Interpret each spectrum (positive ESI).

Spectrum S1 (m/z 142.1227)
142.123 (100) C8H16NO+ (precursor),
83.086 (78) C6H11+ (C2H5NO lost),
100.112 (2)
Interpretation: The ion is C8H16NO+. Confidence 1.00. It comes off at 543 s.

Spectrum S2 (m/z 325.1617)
325.163 (100) C15H26NaO6+ (precursor),
223.130 (55) C11H20NaO3+,
151.073 (41) C7H12NaO2+,
205.120 (24) C11H18NaO2+,
125.021 (20) C4H6NaO3+,
172.043 (20),
190.032 (19),
307.152 (18) C15H24NaO5+ (H2O lost),
128.053 (16),
146.027 (11),
245.151 (9) C14H22NaO2+ (CH4O4 lost),
222.124 (9),
130.065 (8),
263.162 (6) C14H24NaO3+ (CH2O3 lost),
205.097 (6),
95.086 (5) C7H11+,
225.073 (4) C9H14NaO5+,
197.079 (4) C8H14NaO4+,
81.069 (4) C6H9+,
95.050 (4) C6H7O+,
94.066 (4),
146.063 (4)
Interpretation: C15H26NaO6+; most likely C15H26O6 as [M+Na]+. No structure assigned. Confidence 0.94. It comes off at 543 s.

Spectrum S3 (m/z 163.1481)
107.086 (100) C8H11+ (C4H8 lost),
163.148 (86) C12H19+ (precursor),
121.101 (36) C9H13+ (C3H6 lost),
93.070 (33) C7H9+ (C5H10 lost),
95.086 (24) C7H11+ (C5H8 lost),
81.070 (23) C6H9+ (C6H10 lost),
135.117 (16) C10H15+ (C2H4 lost),
79.055 (11) C6H7+ (C6H12 lost),
91.055 (6) C7H7+ (C5H12 lost),
83.086 (6) C6H11+ (C6H8 lost),
105.070 (4)
Interpretation: The ion is C12H19+. Confidence 1.00. It comes off at 542 s.

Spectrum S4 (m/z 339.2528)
121.101 (100) C9H13+,
133.101 (86) C10H13+,
107.086 (75) C8H11+,
93.070 (60) C7H9+,
127.112 (59) C8H15O+,
81.070 (59) C6H9+,
109.101 (49) C8H13+,
95.086 (45) C7H11+,
105.070 (41) C8H9+,
147.117 (40) C11H15+,
149.132 (36) C11H17+,
159.117 (34) C12H15+,
303.232 (33) C20H31O2+ (2 H2O lost),
119.086 (33) C9H11+,
199.148 (32),
97.065 (30) C6H9O+,
145.101 (29) C11H13+,
151.112 (27) C10H15O+,
95.050 (26) C6H7O+,
187.148 (26),
71.050 (24) C4H7O+,
273.221 (24) C19H29O+ (CH6O3 lost)
Interpretation: C20H35O4+; most likely C20H34O4 as [M+H]+. No structure assigned. Confidence 0.74. It comes off at 544 s.

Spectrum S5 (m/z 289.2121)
95.086 (100) C7H11+,
186.185 (47) C11H24NO+,
81.070 (41) C6H9+,
272.185 (37) C14H26NO4+ (NH3 lost),
105.066 (37) C3H9N2O2+,
109.102 (35) C8H13+,
151.148 (30) C11H19+,
228.196 (28) C13H26NO2+ (CH3NO2 lost),
210.185 (28) C13H24NO+ (CH5NO3 lost),
168.175 (24) C11H22N+,
230.175 (23) C12H24NO3+ (C2H5NO lost),
185.137 (16),
83.086 (11) C6H11+,
198.185 (11) C12H24NO+ (C2H5NO3 lost),
106.070 (11),
271.201 (7) C14H27N2O3+ (H2O lost),
119.086 (7) C9H11+,
184.133 (7) C10H18NO2+,
124.120 (6),
202.163 (6),
123.117 (5) C9H15+,
159.158 (4)
Interpretation: Ion formula probably C14H29N2O4+. Confidence 0.79. It comes off at 548 s.

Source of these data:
Species: Streptomyces scabies
Instrument: Q Exactive
Sample: extract: methanol; medium: YMS; genotype: knockout
Study: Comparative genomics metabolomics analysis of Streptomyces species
